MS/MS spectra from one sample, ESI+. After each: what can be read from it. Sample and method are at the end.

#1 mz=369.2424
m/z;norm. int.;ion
121.0640;15;C8H9O+
147.0798;39;C10H11O+
159.0793;10;C11H11O+
161.0952;9;C11H13O+
173.0954;26;C12H13O+
209.1531;11;C13H21O2+
235.1686;10;C15H23O2+
323.2354;13;C23H31O+ (CH2O2 lost)
351.2304;15;C24H31O2+ (H2O lost)
369.2407;100;precursor
Result: Composition C24H33O3+; not identified further. Class: Steroids and steroid derivatives. Retention time: 7.8 min.

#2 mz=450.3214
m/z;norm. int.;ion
89.0591;29;
95.0849;30;C7H11+
153.0395;33;
153.9978;34;
257.2312;51;
325.1523;50;
330.2997;71;C19H40NO3+
357.2781;100;C24H37O2+ (C2H7NO3 lost)
388.3027;38;
432.2638;61;
Result: Composition C26H44NO5+; not identified further. Retention time: 8.0 min.

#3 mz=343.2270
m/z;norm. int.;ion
121.0643;100;C8H9O+
135.0800;7;C9H11O+
135.1163;29;C10H15+
147.0799;8;C10H11O+
161.0956;8;C11H13O+
163.1476;11;C12H19+
269.1893;37;C19H25O+ (C3H6O2 lost)
297.2205;14;C21H29O+ (CH2O2 lost)
325.2154;13;C22H29O2+ (H2O lost)
343.2255;19;precursor
Result: C22H31O3+; most likely C22H30O3 as [M+H]+. No structure assigned. Class: Steroids and steroid derivatives. Retention time: 8.3 min.
Structure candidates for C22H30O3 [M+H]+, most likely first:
3-oxo-23,24-bisnorchola-1,4-dien-22-oate, CC(C(=O)O)C1CCC2C3CCC4=CC(=O)C=CC4(C)C3CCC12C (34%)
not listed (66%)

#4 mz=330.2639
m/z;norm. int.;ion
98.9836;5;
116.0701;9;C5H10NO2+
270.2419;98;C16H32NO2+ (C2H4O2 lost)
271.2452;17;
330.2629;100;precursor
Result: Composition C18H36NO4+; not identified further. Retention time: 8.3 min.
Structure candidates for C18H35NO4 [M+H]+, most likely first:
3-[2-carboxyethyl(dodecyl)amino]propanoic acid, CCCCCCCCCCCCN(CCC(=O)O)CCC(=O)O (18%)
not listed (82%)

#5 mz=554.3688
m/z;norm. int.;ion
72.0807;9;C4H10N+
97.0645;11;C6H9O+
98.0961;9;C6H12N+
115.0745;33;C6H11O2+
116.0706;15;C5H10NO2+
116.1066;16;C6H14NO+
123.0806;19;C8H11O+
158.1171;100;C8H16NO2+
200.2371;26;C13H30N+
233.1532;13;C15H21O2+
Result: C30H52NO8+; most likely C30H51NO8 as [M+H]+. No structure assigned. Class: Organooxygen compounds. Retention time: 8.4 min.
Structure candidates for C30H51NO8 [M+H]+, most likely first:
CCC1OC(=O)CC(O)C(C)C(OC2OC(C)CC(N(C)C)C2O)C(C)CC(C)C(=O)C=CC2(C)OC2C1C (20%)
Izenamicin B2, CCC1OC(=O)CC(O)C(C)C(OC2OC(C)CC(N(C)C)C2O)C(C)CC(C)C(=O)C=CC(C)=CC1CO (18%)
CCC1OC(=O)C(C)=CC(C)C(OC2OC(C)CC(N(C)C)C2O)C(C)(OC)CC(C)C(=O)C(C)=CC1(C)O (12%)
CCC1OC(=O)C(C)C(O)C(C)C(OC2OC(C)CC(N(C)C)C2O)C(C)(OC)CC(C)=C2OC1(C)C=C2C (9%)
not listed (41%)

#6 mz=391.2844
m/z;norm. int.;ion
145.1006;15;C11H13+
149.1318;8;C11H17+
215.1782;8;C16H23+
245.1532;7;C16H21O2+
309.2564;100;C23H33+ (CH6O4 lost)
319.2414;8;C24H31+ (H8O4 lost)
327.2672;5;C23H35O+ (CH2O2 + H2O lost)
337.2513;27;C24H33O+ (3 H2O lost)
355.2617;70;C24H35O2+ (2 H2O lost)
373.2729;16;C24H37O3+ (H2O lost)
Result: Putatively 12-Ketolithocholic acid (C24H38O4, [M+H]+): CC(CCC(=O)O)C1CCC2C3CCC4CC(O)CCC4(C)C3CC(=O)C12C. Class: Lipids and lipid-like molecules > Steroids and steroid derivatives. Retention time: 8.4 min.

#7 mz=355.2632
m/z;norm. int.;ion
145.1006;12;C11H13+
149.1318;6;C11H17+
215.1786;3;
245.1528;5;C16H21O2+
259.1682;4;C17H23O2+ (C7H12 lost)
309.2566;76;C23H33+ (CH2O2 lost)
310.2598;6;
319.2405;3;
337.2512;11;C24H33O+ (H2O lost)
355.2618;100;precursor
Result: Composition C24H35O2+; not identified further. Class: Steroids and steroid derivatives. May be an in-source fragment. Retention time: 8.4 min.

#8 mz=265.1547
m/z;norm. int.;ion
177.1018;1;
204.1379;20;C13H18NO+ (CH3NO2 lost)
205.1413;2;
215.1175;1;C13H15N2O+ (CH6O2 lost)
219.1612;9;
220.1645;1;
232.1201;2;
249.1229;6;C13H17N2O3+ (CH4 lost)
250.1262;1;
265.1541;100;precursor
Result: Composition C14H21N2O3+; not identified further. Retention time: 8.5 min.

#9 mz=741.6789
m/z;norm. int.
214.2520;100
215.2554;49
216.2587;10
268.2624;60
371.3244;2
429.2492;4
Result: Unassigned. Retention time: 8.6 min.

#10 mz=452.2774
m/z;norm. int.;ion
59.9658;4;
88.9627;4;
121.1002;7;C9H13+
123.8661;5;
149.9905;5;
311.2571;100;C19H35O3+
335.6954;4;
339.1043;5;
362.9098;5;
420.2773;4;
Result: Level 3: LPE 16:1 | C21H42NO7P | [M+H]+. The chain is known only by its carbons and double bonds. Retention time: 8.7 min.

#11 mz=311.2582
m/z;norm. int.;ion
69.0695;16;C5H9+
81.0694;18;C6H9+
83.0850;21;C6H11+
95.0850;20;C7H11+
97.1007;20;C7H13+
109.1007;11;C8H13+
121.1007;22;C9H13+
135.1164;21;C10H15+
149.1320;11;C11H17+
311.2574;100;precursor
Result: Composition C19H35O3+; not identified further. Class: Glycerolipids. Retention time: 8.7 min.

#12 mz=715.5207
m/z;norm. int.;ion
59.0487;100;C3H7O+
99.0796;20;C6H11O+
115.0743;20;C6H11O2+
117.0903;84;C6H13O2+
152.8497;6;
175.1320;25;C9H19O3+
233.1743;6;C12H25O4+
234.2492;7;
335.2961;6;
500.7806;6;
Result: PPG (12), CC(O)COC(C)COC(C)COC(C)COC(C)COC(C)COC(C)COC(C)COC(C)COC(C)COC(C)COC(C)CO; C36H74O13, [M+H]+. No standard was run. Class: Organooxygen compounds. Retention time: 9.0 min.
Structure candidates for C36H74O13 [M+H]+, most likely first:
PPG (12), CC(O)COC(C)COC(C)COC(C)COC(C)COC(C)COC(C)COC(C)COC(C)COC(C)COC(C)COC(C)CO (92%)
not listed (8%)

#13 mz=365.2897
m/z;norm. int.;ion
71.0850;25;C5H11+
85.1006;20;C6H13+
89.0591;100;C4H9O2+
90.0624;6;
107.0696;9;
133.0853;56;
151.0958;6;C6H15O4+
177.1115;8;C8H17O4+
239.1478;5;C10H23O6+
320.2935;18;
Result: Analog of Laureth-5 (CCCCCCCCCCCCOCCOCCOCCOCCOCCO); mass difference -42.0470, -C3H6. 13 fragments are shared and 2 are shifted. Formula C19H40O6, [M+H]+. Reads as C3H6 fewer (shorter chain). The link is tentative. Retention time: 9.0 min.

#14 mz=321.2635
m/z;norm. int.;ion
57.0695;5;C4H9+
71.0851;23;C5H11+
85.1007;20;C6H13+
89.0592;100;
90.0625;3;
107.0698;13;C4H11O3+
133.0854;57;
151.0960;11;C6H15O4+
177.1117;8;
195.1222;27;C8H19O5+
Result: C17H37O5+; most likely C17H36O5 as [M+H]+. No structure assigned. Class: Organooxygen compounds. Retention time: 9.0 min.
Structure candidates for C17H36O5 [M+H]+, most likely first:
2-[2-[2-(2-nonoxyethoxy)ethoxy]ethoxy]ethanol, CCCCCCCCCOCCOCCOCCOCCO (49%)
2-[2-[2-[2-(7-methyloctoxy)ethoxy]ethoxy]ethoxy]ethanol, CC(C)CCCCCCOCCOCCOCCOCCO (4%)
2-[2-[2-[2-(2-methyloctoxy)ethoxy]ethoxy]ethoxy]ethanol, CCCCCCC(C)COCCOCCOCCOCCO (4%)
2-[2-[2-[2-(3-methyloctoxy)ethoxy]ethoxy]ethoxy]ethanol, CCCCCC(C)CCOCCOCCOCCOCCO (4%)
2-[2-[2-[2-(6-methyloctoxy)ethoxy]ethoxy]ethoxy]ethanol, CCC(C)CCCCCOCCOCCOCCOCCO (3%)
not listed (36%)

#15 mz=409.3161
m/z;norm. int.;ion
57.0695;5;C4H9+
71.0851;21;C5H11+
73.0644;4;
85.1007;19;C6H13+
89.0592;100;C4H9O2+
90.0625;4;
107.0697;7;C4H11O3+
133.0854;60;
134.0888;4;
177.1115;11;C8H17O4+
Result: C21H45O7+; most likely C21H44O7 as [M+H]+. No structure assigned. Class: Organooxygen compounds. Retention time: 9.1 min.
Structure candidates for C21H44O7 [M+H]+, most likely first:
CCCCCCCCCOCCOCCOCCOCCOCCOCCO (49%)
not listed (51%)

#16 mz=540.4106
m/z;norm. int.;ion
57.0310;6;
57.0337;37;C3H5O+
59.0494;15;C3H7O+
81.0698;6;C6H9+
99.0798;31;C6H11O+
101.0955;10;C6H13O+
115.0748;35;C6H11O2+
117.0905;14;C6H13O2+
157.1216;100;C9H17O2+
175.1336;7;
Result: C27H58NO9+; most likely C27H54O9 as [M+NH4]+. No structure assigned. Class: Organooxygen compounds. Retention time: 9.1 min.
Structure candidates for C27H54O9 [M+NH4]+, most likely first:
C=CCOCC(C)OCC(C)OCC(C)OCC(C)OCC(C)OCC(C)OCC(C)OCC(C)O (in silico) (9%)
C=CCOC(C)COC(C)COC(C)COC(C)COC(C)COC(C)COC(C)COC(C)CO (in silico) (8%)
not listed (83%)

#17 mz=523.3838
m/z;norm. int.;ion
57.0331;99;C3H5O+
59.0488;41;C3H7O+
75.0438;7;C3H7O2+
79.0541;6;C6H7+
81.0694;25;C6H9+
97.0641;12;C6H9O+
99.0800;46;C6H11O+
115.0748;76;C6H11O2+
117.0903;25;C6H13O2+
157.1217;100;C9H17O2+
Result: C27H55O9+; most likely C27H54O9 as [M+H]+. No structure assigned. Class: Organooxygen compounds. Retention time: 9.2 min.
Structure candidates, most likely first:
PPG (9), CC(O)COC(C)COC(C)COC(C)COC(C)COC(C)COC(C)COC(C)COC(C)CO as [M+H-H2O]+ (16%)
C=CCOCC(C)OCC(C)OCC(C)OCC(C)OCC(C)OCC(C)OCC(C)OCC(C)O as [M+H]+ (in silico) (14%)
C=CCOC(C)COC(C)COC(C)COC(C)COC(C)COC(C)COC(C)COC(C)CO as [M+H]+ (in silico) (3%)
not listed (67%)

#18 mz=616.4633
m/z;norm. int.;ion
57.0697;5;C4H9+
71.0850;13;C5H11+
73.0642;4;C4H9O+
85.1006;21;C6H13+
87.0436;8;C4H7O2+
89.0591;100;C4H9O2+
107.0698;8;C4H11O3+
131.0695;4;C6H11O3+
133.0853;93;
177.1112;19;C8H17O4+
Result: C30H66NO11+; most likely C30H62O11 as [M+NH4]+. No structure assigned. Class: Organooxygen compounds. Retention time: 9.4 min.
Structure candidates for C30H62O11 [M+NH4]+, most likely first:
CCCCCCCCCCOCCOCCOCCOCCOCCOCCOCCOCCOCCOCCO (46%)
not listed (54%)

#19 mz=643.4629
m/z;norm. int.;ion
71.0851;14;C5H11+
73.0640;7;C4H9O+
85.1004;18;C6H13+
89.0591;100;C4H9O2+
117.0901;11;C6H13O2+
130.0856;11;
133.0852;54;
177.1113;9;C8H17O4+
255.2482;6;
389.2604;7;
Result: C32H67O12+; most likely C32H66O12 as [M+H]+. No structure assigned. Class: Organooxygen compounds. Retention time: 9.4 min.
Structure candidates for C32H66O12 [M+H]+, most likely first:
CCCCCCCCCCOCCOCCOCCOCCOCCOCCOCCOCCOCCOCCOCCO (49%)
not listed (51%)

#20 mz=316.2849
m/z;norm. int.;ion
70.0647;4;C4H8N+
88.0752;74;C4H10NO+
89.0784;3;
106.0857;100;C4H12NO2+
107.0889;5;
255.2313;45;C16H31O2+ (C2H7NO lost)
256.2347;8;
298.2735;4;C18H36NO2+ (H2O lost)
316.2839;22;precursor
Result: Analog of Lauryl diethanolamide (CCCCCCCCCCCC(=O)N(CCO)CCO); mass difference +28.0313, +C2H4. 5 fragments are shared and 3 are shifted. Ion C18H38NO3+, neutral C18H37NO3. Most simply C2H4 more (chain two carbons longer, or two methyls), position undetermined. The formula is firmer than the structure. Retention time: 9.4 min.

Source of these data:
Source given for the study: environmental samples
MS platform: LTQ Orbitrap Elite
This injection: site: Tijuana River; setting: river water (Tijuana River); latitude and longitude as deposited: 32.55 N, 117.08 W; extract: PPL solid-phase extraction; method: LC-MS/MS positive mode, LTQ Orbitrap Elite; material: seawater or river water
Study: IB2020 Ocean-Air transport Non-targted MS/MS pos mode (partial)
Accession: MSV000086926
